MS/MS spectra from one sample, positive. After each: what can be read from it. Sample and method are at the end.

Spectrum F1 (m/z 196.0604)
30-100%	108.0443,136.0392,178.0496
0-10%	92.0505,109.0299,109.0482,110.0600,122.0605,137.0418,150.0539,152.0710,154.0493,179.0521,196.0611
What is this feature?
Tentative: N-Acetyl Mesalazine (C9H9NO4, [M+H]+), CC(=O)Nc1ccc(O)c(C(=O)O)c1, or a close isomer. tR 1.6 min.
Peaks:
- 108.0443 C6H6NO+ loss of C3H4O3
- 110.0600 C6H8NO+ loss of C3H2O3
- 136.0392 C7H6NO2+ loss of C2H4O2
- 150.0539 C8H8NO2+ loss of CH2O2
- 152.0710 C8H10NO2+ loss of CO2
- 154.0493 C7H8NO3+ loss of C2H2O
- 178.0496 C9H8NO3+ loss of H2O
- 196.0611 precursor

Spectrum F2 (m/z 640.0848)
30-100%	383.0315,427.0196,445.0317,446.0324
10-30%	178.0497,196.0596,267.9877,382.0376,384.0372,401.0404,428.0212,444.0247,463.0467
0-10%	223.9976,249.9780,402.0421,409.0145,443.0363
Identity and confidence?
No annotation. tR 1.8 min.

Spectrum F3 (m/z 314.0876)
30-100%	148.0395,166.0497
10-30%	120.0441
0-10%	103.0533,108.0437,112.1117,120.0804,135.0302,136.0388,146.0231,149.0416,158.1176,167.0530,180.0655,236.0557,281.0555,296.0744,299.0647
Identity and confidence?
Ion C13H16NO8+, likely [M+H]+ of C13H15NO8; structure open. Estimated probability 0.97. tR 3.0 min.
Peaks:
- 120.0441 C7H6NO+ loss of C6H10O7
- 120.0804 C8H10N+ loss of C5H6O8
- 148.0395 C8H6NO2+ loss of C5H10O6
- 166.0497 C8H8NO3+ loss of C5H8O5

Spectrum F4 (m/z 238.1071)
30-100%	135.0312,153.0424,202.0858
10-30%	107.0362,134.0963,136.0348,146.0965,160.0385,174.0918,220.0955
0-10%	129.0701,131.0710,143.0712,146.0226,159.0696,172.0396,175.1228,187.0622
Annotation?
Ion C12H16NO4+, likely [M+H]+ of C12H15NO4; structure open. Estimated probability 0.95. tR 2.7 min.
Peaks:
- 129.0701 C10H9+ loss of C2H7NO4
- 131.0710 C6H11O3+ loss of C6H5NO
- 134.0963 C9H12N+ loss of C3H4O4
- 143.0712 C7H11O3+ loss of C5H5NO
- 146.0965 C10H12N+ loss of C2H4O4
- 160.0385 C9H6NO2+ loss of C3H10O2
- 172.0396 C10H6NO2+ loss of C2H10O2
- 174.0918 C11H12NO+ loss of CH2O2 + H2O
- 202.0858 C12H12NO2+ loss of 2 H2O
- 220.0955 C12H14NO3+ loss of H2O

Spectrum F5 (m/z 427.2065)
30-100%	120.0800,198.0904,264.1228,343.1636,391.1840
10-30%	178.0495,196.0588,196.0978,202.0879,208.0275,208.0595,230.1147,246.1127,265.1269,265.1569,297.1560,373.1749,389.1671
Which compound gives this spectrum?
Ion C20H31N2O8+, likely [M+H]+ of C20H30N2O8; structure open. Class: Carboxylic acids and derivatives. Estimated probability 0.91. tR 1.6 min.
Peaks:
- 120.0800 C8H10N+
- 178.0495 C9H8NO3+
- 196.0588 C9H10NO4+
- 196.0978 C10H14NO3+
- 198.0904 C13H12NO+
- 208.0595 C10H10NO4+
- 246.1127 C14H16NO3+ loss of C6H15NO5
- 264.1228 C14H18NO4+ loss of C6H13NO4
- 265.1569 C19H21O+ loss of CH10N2O7
- 343.1636 C19H23N2O4+ loss of CH8O4
- 373.1749 C20H25N2O5+ loss of 3 H2O
- 391.1840 C20H27N2O6+ loss of 2 H2O
Ranked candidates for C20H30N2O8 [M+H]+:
- CC(C)C(NC(=O)C(Cc1ccccc1)NCC(=O)C(O)C(O)C(O)CO)C(=O)O (in silico) (13%)
- something else (87%)

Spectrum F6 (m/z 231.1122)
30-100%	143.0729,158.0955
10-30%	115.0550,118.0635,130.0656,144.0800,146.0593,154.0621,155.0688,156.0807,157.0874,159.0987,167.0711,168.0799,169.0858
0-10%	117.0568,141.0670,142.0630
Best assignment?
Formula C13H14N2O2, ion [M+H]+. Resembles Tetrahydroharman-3-carboxylic acid (CC1NC(C(=O)O)Cc2c1[nH]c1ccccc21) but not peak for peak; possibly an isomer. (Alkaloids and derivatives > Harmala alkaloids). tR 2.2 min.
Peaks:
- 115.0550 C9H7+ loss of C4H8N2O2
- 118.0635 C8H8N+ loss of C5H7NO2
- 130.0656 C9H8N+ loss of C4H7NO2
- 144.0800 C10H10N+ loss of C3H5NO2
- 146.0593 C9H8NO+ loss of C4H7NO
- 156.0807 C11H10N+ loss of C2H5NO2
- 158.0955 C11H12N+ loss of C2H3NO2
- 168.0799 C12H10N+ loss of CH5NO2

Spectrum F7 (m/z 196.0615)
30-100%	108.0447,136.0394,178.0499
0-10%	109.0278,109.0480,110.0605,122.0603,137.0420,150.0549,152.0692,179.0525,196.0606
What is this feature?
C9H9NO4, [M+H]+: N-Acetyl Mesalazine or an isomer (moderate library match). CC(=O)Nc1ccc(O)c(C(=O)O)c1. (Benzene and substituted derivatives). tR 2.2 min.
Peaks:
- 108.0447 C6H6NO+ loss of C3H4O3
- 110.0605 C6H8NO+ loss of C3H2O3
- 136.0394 C7H6NO2+ loss of C2H4O2
- 150.0549 C8H8NO2+ loss of CH2O2
- 152.0692 C8H10NO2+ loss of CO2
- 178.0499 C9H8NO3+ loss of H2O
- 196.0606 precursor

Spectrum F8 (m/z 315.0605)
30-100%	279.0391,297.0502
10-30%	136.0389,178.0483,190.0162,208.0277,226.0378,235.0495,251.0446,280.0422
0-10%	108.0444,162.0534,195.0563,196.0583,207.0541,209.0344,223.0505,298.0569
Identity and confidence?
Ion C15H11N2O6+, likely [M+H]+ of C15H10N2O6; structure open. Estimated probability 0.95. tR 1.7 min.
Peaks:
- 108.0444 C6H6NO+
- 136.0389 C7H6NO2+ loss of C8H5NO4
- 162.0534 C9H8NO2+ loss of C6H3NO4
- 178.0483 C9H8NO3+ loss of C6H3NO3
- 195.0563 C12H7N2O+ loss of C3H4O5
- 207.0541 C13H7N2O+ loss of C2H4O5
- 223.0505 C13H7N2O2+ loss of C2H4O4
- 297.0502 C15H9N2O5+ loss of H2O

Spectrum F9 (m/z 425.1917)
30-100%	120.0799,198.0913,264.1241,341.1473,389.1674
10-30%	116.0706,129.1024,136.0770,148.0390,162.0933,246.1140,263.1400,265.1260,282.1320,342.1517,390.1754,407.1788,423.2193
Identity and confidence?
Ion C20H29N2O8+, likely [M+H]+ of C20H28N2O8; structure open. Class: Carboxylic acids and derivatives. Estimated probability 0.92. tR 3.0 min.
Peaks:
- 116.0706 C5H10NO2+
- 120.0799 C8H10N+
- 129.1024 C6H13N2O+
- 148.0390 C8H6NO2+
- 198.0913 C13H12NO+
- 263.1400 C14H19N2O3+ loss of C6H10O5
- 264.1241 C14H18NO4+ loss of C6H11NO4
- 282.1320 C14H20NO5+ loss of C6H9NO3
- 341.1473 C19H21N2O4+ loss of CH8O4
- 389.1674 C20H25N2O6+ loss of 2 H2O
- 407.1788 C20H27N2O7+ loss of H2O
Ranked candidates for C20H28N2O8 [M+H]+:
- O=C(CNC(Cc1ccccc1)C(=O)N1CCCC1C(=O)O)C(O)C(O)C(O)CO (in silico) (19%)
- O=C(O)C1CCCN1C(=O)C(Cc1ccccc1)NCC1(O)OC(CO)C(O)C1O (in silico) (4%)
- something else (77%)

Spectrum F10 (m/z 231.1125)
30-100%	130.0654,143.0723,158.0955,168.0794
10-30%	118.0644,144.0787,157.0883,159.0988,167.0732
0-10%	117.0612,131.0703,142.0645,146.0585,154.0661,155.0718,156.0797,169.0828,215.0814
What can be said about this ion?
Formula C13H14N2O2, ion [M+H]+. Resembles Tetrahydroharman-3-carboxylic acid (CC1NC(C(=O)O)Cc2c1[nH]c1ccccc21) but not peak for peak; possibly an isomer. tR 2.8 min.
Peaks:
- 118.0644 C8H8N+ loss of C5H7NO2
- 130.0654 C9H8N+ loss of C4H7NO2
- 142.0645 C10H8N+ loss of C3H7NO2
- 146.0585 C9H8NO+ loss of C4H7NO
- 156.0797 C11H10N+ loss of C2H5NO2
- 158.0955 C11H12N+ loss of C2H3NO2
- 168.0794 C12H10N+ loss of CH5NO2

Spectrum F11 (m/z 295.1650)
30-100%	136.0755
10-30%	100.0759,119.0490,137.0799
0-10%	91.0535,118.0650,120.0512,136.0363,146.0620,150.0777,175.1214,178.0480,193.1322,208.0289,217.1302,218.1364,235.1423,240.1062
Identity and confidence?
Ion C15H23N2O4+, likely [M+H]+ of C15H22N2O4; structure open. Class: Carboxylic acids and derivatives. Estimated probability 0.98. tR 2.2 min.
Peaks:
- 91.0535 C7H7+
- 100.0759 C5H10NO+ loss of C10H13NO3
- 118.0650 C8H8N+ loss of C7H15NO4
- 119.0490 C8H7O+ loss of C7H16N2O3
- 136.0755 C8H10NO+ loss of C7H13NO3
- 175.1214 C11H15N2+ loss of C4H8O4
- 178.0480 C9H8NO3+ loss of C6H15NO
- 193.1322 C11H17N2O+ loss of C4H6O3
- 235.1423 C13H19N2O2+ loss of C2H4O2
Ranked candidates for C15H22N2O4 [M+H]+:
- 2-(6-aminohexanoylamino)-3-(4-hydroxyphenyl)propanoic acid, NCCCCCC(=O)NC(Cc1ccc(O)cc1)C(=O)O (7%)
- H-Tyr-Leu-OH, CC(C)CC(NC(=O)C(N)Cc1ccc(O)cc1)C(=O)O (6%)
- H-Tyr-Ile-OH, CCC(C)C(NC(=O)C(N)Cc1ccc(O)cc1)C(=O)O (3%)
- something else (84%)

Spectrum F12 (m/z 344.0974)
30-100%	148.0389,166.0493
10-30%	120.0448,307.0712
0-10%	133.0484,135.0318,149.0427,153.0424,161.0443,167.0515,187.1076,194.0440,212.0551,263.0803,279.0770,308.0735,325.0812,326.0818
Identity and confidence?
Ion C14H18NO9+, likely [M+H]+ of C14H17NO9; structure open. Estimated probability 0.97. tR 2.6 min.
Peaks:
- 120.0448 C7H6NO+
- 148.0389 C8H6NO2+ loss of C6H12O7
- 161.0443 C6H9O5+ loss of C8H9NO4
- 166.0493 C8H8NO3+ loss of C6H10O6
- 194.0440 C9H8NO4+ loss of C5H10O5

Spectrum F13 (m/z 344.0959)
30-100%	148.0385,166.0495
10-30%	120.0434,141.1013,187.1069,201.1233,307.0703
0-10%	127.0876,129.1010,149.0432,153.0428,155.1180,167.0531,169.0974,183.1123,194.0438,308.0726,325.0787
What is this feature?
Ion C14H18NO9+, likely [M+H]+ of C14H17NO9; structure open. Estimated probability 0.94. tR 2.5 min.
Peaks:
- 120.0434 C7H6NO+
- 148.0385 C8H6NO2+ loss of C6H12O7
- 166.0495 C8H8NO3+ loss of C6H10O6
- 194.0438 C9H8NO4+ loss of C5H10O5

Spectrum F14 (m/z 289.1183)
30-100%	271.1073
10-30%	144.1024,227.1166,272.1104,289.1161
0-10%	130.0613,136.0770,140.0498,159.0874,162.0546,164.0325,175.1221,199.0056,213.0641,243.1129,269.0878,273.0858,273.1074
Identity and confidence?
Ion C15H17N2O4+, likely [M+H]+ of C15H16N2O4; structure open. Estimated probability 0.92. tR 1.5 min.
Peaks:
- 140.0498 C10H6N+ loss of C5H11NO4
- 162.0546 C9H8NO2+ loss of C6H9NO2
- 164.0325 C8H6NO3+ loss of C7H11NO
- 175.1221 C11H15N2+ loss of C4H2O4
- 213.0641 C12H9N2O2+ loss of C3H8O2
- 227.1166 C14H15N2O+ loss of CH2O3
- 243.1129 C14H15N2O2+ loss of CH2O2
- 271.1073 C15H15N2O3+ loss of H2O
- 273.0858 C14H13N2O4+ loss of CH4
- 289.1161 precursor
Ranked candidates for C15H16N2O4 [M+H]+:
- Cc1[nH]c2c(=O)n(C)cc(C#CC(C)(C)O)c2c1C(=O)O (9%)
- CC1=NC(C)=C(C(=O)O)C(c2cccc(N)c2)C1C(=O)O (5%)
- CC1=NC(=Cc2[nH]c(C)c(C(=O)O)c2C)C(C)=C1C(=O)O (4%)
- something else (82%)

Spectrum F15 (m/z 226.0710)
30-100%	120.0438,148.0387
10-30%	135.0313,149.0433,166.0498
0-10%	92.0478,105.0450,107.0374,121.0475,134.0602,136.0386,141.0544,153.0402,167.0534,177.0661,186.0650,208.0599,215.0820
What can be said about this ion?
Ion C10H12NO5+, likely [M+H]+ of C10H11NO5; structure open. Estimated probability 0.97. tR 2.7 min.
Peaks:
- 92.0478 C6H6N+ loss of C4H6O5
- 120.0438 C7H6NO+ loss of C3H6O4
- 136.0386 C7H6NO2+ loss of C3H6O3
- 148.0387 C8H6NO2+ loss of C2H6O3
- 166.0498 C8H8NO3+ loss of C2H4O2
- 208.0599 C10H10NO4+ loss of H2O
Ranked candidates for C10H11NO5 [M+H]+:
- O=C(O)CCNc1cc(C(=O)O)ccc1O (in silico) (17%)
- something else (83%)

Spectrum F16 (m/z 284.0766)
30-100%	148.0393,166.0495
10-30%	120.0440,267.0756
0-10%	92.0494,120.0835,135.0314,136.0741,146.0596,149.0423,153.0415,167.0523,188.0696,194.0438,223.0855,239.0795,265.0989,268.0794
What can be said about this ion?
Ion C12H14NO7+, likely [M+H]+ of C12H13NO7; structure open. Estimated probability 0.98. tR 2.9 min.
Peaks:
- 120.0440 C7H6NO+ loss of C5H8O6
- 148.0393 C8H6NO2+ loss of C4H8O5
- 166.0495 C8H8NO3+ loss of C4H6O4
- 194.0438 C9H8NO4+ loss of C3H6O3

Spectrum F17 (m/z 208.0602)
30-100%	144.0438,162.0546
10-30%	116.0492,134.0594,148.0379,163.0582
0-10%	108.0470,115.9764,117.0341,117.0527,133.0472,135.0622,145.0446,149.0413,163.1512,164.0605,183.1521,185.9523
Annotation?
Ion C10H10NO4+, likely [M+H]+ of C10H9NO4; structure open. Class: Indoles and derivatives. Estimated probability 0.98. tR 2.0 min.
Peaks:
- 116.0492 C8H6N+ loss of C2H4O4
- 134.0594 C8H8NO+ loss of C2H2O3
- 144.0438 C9H6NO+ loss of CH2O2 + H2O
- 148.0379 C8H6NO2+ loss of C2H4O2
- 162.0546 C9H8NO2+ loss of CH2O2
Ranked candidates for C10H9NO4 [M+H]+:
- 2-(7-hydroxy-2-oxo-1,3-dihydroindol-3-yl)acetic acid, O=C(O)CC1C(=O)Nc2c(O)cccc21 (14%)
- 2-(6-hydroxy-2-oxo-1,3-dihydroindol-3-yl)acetic acid, O=C(O)CC1C(=O)Nc2cc(O)ccc21 (5%)
- 2-(5-hydroxy-2-oxo-1,3-dihydroindol-3-yl)acetic acid, O=C(O)CC1C(=O)Nc2ccc(O)cc21 (in silico) (3%)
- something else (78%)

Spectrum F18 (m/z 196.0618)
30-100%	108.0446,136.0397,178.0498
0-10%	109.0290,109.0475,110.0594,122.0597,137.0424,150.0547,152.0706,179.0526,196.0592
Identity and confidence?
[M+H]+ of C9H9NO4. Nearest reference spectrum N-Acetyl Mesalazine, CC(=O)Nc1ccc(O)c(C(=O)O)c1; the fit is partial, so an isomer is as likely. Class: Benzene and substituted derivatives. tR 1.7 min.
Peaks:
- 108.0446 C6H6NO+ loss of C3H4O3
- 110.0594 C6H8NO+ loss of C3H2O3
- 136.0397 C7H6NO2+ loss of C2H4O2
- 150.0547 C8H8NO2+ loss of CH2O2
- 152.0706 C8H10NO2+ loss of CO2
- 178.0498 C9H8NO3+ loss of H2O
- 196.0592 precursor

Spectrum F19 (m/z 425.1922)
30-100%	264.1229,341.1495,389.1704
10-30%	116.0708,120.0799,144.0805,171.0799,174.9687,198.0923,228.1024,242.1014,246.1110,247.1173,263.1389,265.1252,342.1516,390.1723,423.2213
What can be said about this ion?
Ion C20H29N2O8+, likely [M+H]+ of C20H28N2O8; structure open. Class: Carboxylic acids and derivatives. Estimated probability 0.96. tR 3.0 min.
Peaks:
- 116.0708 C5H10NO2+
- 120.0799 C8H10N+
- 144.0805 C10H10N+
- 171.0799 C12H11O+
- 198.0923 C13H12NO+
- 228.1024 C14H14NO2+ loss of C6H15NO6
- 242.1014 C11H16NO5+ loss of C9H13NO3
- 246.1110 C14H16NO3+ loss of C6H13NO5
- 247.1173 C11H19O6+ loss of C9H10N2O2
- 263.1389 C14H19N2O3+ loss of C6H10O5
- 264.1229 C14H18NO4+ loss of C6H11NO4
- 341.1495 C19H21N2O4+ loss of CH8O4
- 389.1704 C20H25N2O6+ loss of 2 H2O
Ranked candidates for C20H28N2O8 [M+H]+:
- O=C(CNC(Cc1ccccc1)C(=O)N1CCCC1C(=O)O)C(O)C(O)C(O)CO (in silico) (19%)
- O=C(O)C1CCCN1C(=O)C(Cc1ccccc1)NCC1(O)OC(CO)C(O)C1O (in silico) (4%)
- something else (77%)

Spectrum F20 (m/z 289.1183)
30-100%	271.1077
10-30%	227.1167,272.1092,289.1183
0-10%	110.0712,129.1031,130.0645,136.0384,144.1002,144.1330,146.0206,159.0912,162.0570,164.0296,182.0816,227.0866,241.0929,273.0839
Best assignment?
Ion C15H17N2O4+, likely [M+H]+ of C15H16N2O4; structure open. Estimated probability 0.93. tR 1.5 min.
Peaks:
- 130.0645 C9H8N+ loss of C6H9NO4
- 136.0384 C7H6NO2+ loss of C8H11NO2
- 159.0912 C10H11N2+ loss of C5H6O4
- 182.0816 C9H12NO3+ loss of C6H5NO
- 227.1167 C14H15N2O+ loss of CH2O3
- 271.1077 C15H15N2O3+ loss of H2O
- 273.0839 C14H13N2O4+ loss of CH4
- 289.1183 precursor

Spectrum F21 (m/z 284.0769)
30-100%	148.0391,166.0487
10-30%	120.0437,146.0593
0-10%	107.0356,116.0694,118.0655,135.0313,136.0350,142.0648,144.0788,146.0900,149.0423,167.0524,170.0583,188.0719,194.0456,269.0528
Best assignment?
Ion C12H14NO7+, likely [M+H]+ of C12H13NO7; structure open. Estimated probability 0.95. tR 2.8 min.
Peaks:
- 120.0437 C7H6NO+ loss of C5H8O6
- 146.0593 C9H8NO+ loss of C3H6O6
- 148.0391 C8H6NO2+ loss of C4H8O5
- 166.0487 C8H8NO3+ loss of C4H6O4

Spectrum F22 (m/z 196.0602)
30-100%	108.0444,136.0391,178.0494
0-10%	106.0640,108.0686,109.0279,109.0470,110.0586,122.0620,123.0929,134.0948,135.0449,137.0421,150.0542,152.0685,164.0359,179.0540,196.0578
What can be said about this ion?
[M+H]+ of C9H9NO4. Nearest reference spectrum N-Acetyl Mesalazine, Oc1ccc(NC(C)=O)cc1C(=O)O; the fit is partial, so an isomer is as likely. Compound class: Benzenoids / Benzene and substituted derivatives. tR 1.6 min.
Peaks:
- 108.0444 C6H6NO+ loss of C3H4O3
- 110.0586 C6H8NO+ loss of C3H2O3
- 136.0391 C7H6NO2+ loss of C2H4O2
- 150.0542 C8H8NO2+ loss of CH2O2
- 178.0494 C9H8NO3+ loss of H2O
- 196.0578 precursor

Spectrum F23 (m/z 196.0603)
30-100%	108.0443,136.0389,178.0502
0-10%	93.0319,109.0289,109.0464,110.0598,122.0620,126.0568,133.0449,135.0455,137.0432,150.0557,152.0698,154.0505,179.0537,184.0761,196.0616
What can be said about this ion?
Formula C9H9NO4, ion [M+H]+. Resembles N-Acetyl Mesalazine (CC(=O)Nc1ccc(O)c(C(=O)O)c1) but not peak for peak; possibly an isomer. tR 1.6 min.
Peaks:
- 108.0443 C6H6NO+ loss of C3H4O3
- 110.0598 C6H8NO+ loss of C3H2O3
- 136.0389 C7H6NO2+ loss of C2H4O2
- 150.0557 C8H8NO2+ loss of CH2O2
- 152.0698 C8H10NO2+ loss of CO2
- 154.0505 C7H8NO3+ loss of C2H2O
- 178.0502 C9H8NO3+ loss of H2O
- 196.0616 precursor

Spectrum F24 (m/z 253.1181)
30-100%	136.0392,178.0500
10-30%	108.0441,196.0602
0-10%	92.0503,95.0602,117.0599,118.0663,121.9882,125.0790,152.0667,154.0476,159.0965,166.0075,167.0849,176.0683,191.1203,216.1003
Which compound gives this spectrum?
Ion C12H17N2O4+, likely [M+H]+ of C12H16N2O4; structure open. Estimated probability 0.93. tR 2.0 min.
Peaks:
- 92.0503 C6H6N+ loss of C6H11NO4
- 95.0602 C5H7N2+ loss of C7H10O4
- 108.0441 C6H6NO+ loss of C6H11NO3
- 136.0392 C7H6NO2+ loss of C5H11NO2
- 178.0500 C9H8NO3+ loss of C3H9NO
- 196.0602 C9H10NO4+ loss of C3H7N

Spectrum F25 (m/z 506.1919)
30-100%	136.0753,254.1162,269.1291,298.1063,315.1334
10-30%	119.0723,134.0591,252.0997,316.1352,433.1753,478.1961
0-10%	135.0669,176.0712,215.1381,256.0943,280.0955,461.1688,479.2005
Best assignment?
Ion C27H28N3O7+, likely [M+H]+ of C27H27N3O7; structure open. Class: Carboxylic acids and derivatives. Estimated probability 0.97. tR 3.1 min.
Peaks:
- 134.0591 C8H8NO+
- 136.0753 C8H10NO+
- 176.0712 C10H10NO2+
- 215.1381 C10H19N2O3+
- 252.0997 C16H14NO2+
- 254.1162 C16H16NO2+
- 269.1291 C16H17N2O2+
- 280.0955 C17H14NO3+
- 298.1063 C17H16NO4+
- 315.1334 C17H19N2O4+ loss of C10H9NO3
- 433.1753 C25H25N2O5+ loss of C2H3NO2
- 461.1688 C26H25N2O6+ loss of CH3NO
- 478.1961 C26H28N3O6+ loss of CO
Ranked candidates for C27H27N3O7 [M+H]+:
- NC1Cc2ccc(O)c(c2)Oc2ccc(cc2)CC(C(=O)O)NC(=O)C(Cc2ccc(O)cc2)NC1=O (in silico) (14%)
- NC1Cc2ccc(cc2)Oc2cc(ccc2O)CC(C(=O)O)N=C(O)C(Cc2ccc(O)cc2)N=C1O (in silico) (3%)
- something else (83%)

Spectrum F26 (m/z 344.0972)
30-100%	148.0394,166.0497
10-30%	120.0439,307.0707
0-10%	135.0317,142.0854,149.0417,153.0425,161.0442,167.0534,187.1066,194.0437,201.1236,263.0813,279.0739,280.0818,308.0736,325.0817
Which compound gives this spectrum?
Ion C14H18NO9+, likely [M+H]+ of C14H17NO9; structure open. Estimated probability 0.97. tR 2.7 min.
Peaks:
- 120.0439 C7H6NO+
- 148.0394 C8H6NO2+ loss of C6H12O7
- 166.0497 C8H8NO3+ loss of C6H10O6
- 194.0437 C9H8NO4+ loss of C5H10O5

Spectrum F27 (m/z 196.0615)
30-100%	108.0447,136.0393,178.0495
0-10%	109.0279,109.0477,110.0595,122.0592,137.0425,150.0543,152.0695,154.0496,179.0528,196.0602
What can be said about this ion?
Level 3: C9H9NO4 | [M+H]+ | N-Acetyl Mesalazine or isomer | CC(=O)Nc1ccc(O)c(C(=O)O)c1. Belongs to Benzene and substituted derivatives. tR 1.7 min.
Peaks:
- 108.0447 C6H6NO+ loss of C3H4O3
- 110.0595 C6H8NO+ loss of C3H2O3
- 136.0393 C7H6NO2+ loss of C2H4O2
- 150.0543 C8H8NO2+ loss of CH2O2
- 152.0695 C8H10NO2+ loss of CO2
- 154.0496 C7H8NO3+ loss of C2H2O
- 178.0495 C9H8NO3+ loss of H2O
- 196.0602 precursor

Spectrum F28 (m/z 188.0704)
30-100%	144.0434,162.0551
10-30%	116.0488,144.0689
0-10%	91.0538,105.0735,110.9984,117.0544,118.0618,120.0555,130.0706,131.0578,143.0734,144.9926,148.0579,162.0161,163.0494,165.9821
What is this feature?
The ion is C11H10NO2+. Estimated probability 0.98. tR 1.5 min.
Peaks:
- 91.0538 C7H7+ loss of C4H3NO2
- 116.0488 C8H6N+ loss of C3H4O2
- 144.0434 C9H6NO+ loss of C2H4O
- 162.0551 C9H8NO2+ loss of C2H2

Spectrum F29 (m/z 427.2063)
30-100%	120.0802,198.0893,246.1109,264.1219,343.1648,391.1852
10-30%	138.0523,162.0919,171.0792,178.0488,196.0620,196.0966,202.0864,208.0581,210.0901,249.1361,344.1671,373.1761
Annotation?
Ion C20H31N2O8+, likely [M+H]+ of C20H30N2O8; structure open. Class: Carboxylic acids and derivatives. Estimated probability 0.90. tR 1.7 min.
Peaks:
- 120.0802 C8H10N+
- 162.0919 C10H12NO+
- 171.0792 C12H11O+
- 178.0488 C9H8NO3+
- 196.0966 C10H14NO3+
- 198.0893 C13H12NO+
- 202.0864 C12H12NO2+
- 208.0581 C10H10NO4+
- 210.0901 C14H12NO+
- 246.1109 C14H16NO3+ loss of C6H15NO5
- 249.1361 C17H17N2+ loss of C3H14O8
- 264.1219 C14H18NO4+ loss of C6H13NO4
- 343.1648 C19H23N2O4+ loss of CH8O4
- 373.1761 C20H25N2O5+ loss of 3 H2O
- 391.1852 C20H27N2O6+ loss of 2 H2O
Ranked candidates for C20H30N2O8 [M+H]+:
- CC(C)C(NC(=O)C(Cc1ccccc1)NCC(=O)C(O)C(O)C(O)CO)C(=O)O (in silico) (13%)
- something else (87%)

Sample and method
Listed for the study as a whole: Homo sapiens, Rattus norvegicus
Mass spectrometer: maXis
Preparation in this study: Stool extracts, C18 reversed-phase UHPLC, Bruker maXis Impact QTOF, positive polarity LC-MS/MS.
Method: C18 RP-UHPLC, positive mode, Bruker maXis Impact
Material: stool
Title: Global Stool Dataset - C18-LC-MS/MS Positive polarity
Keywords: Stool
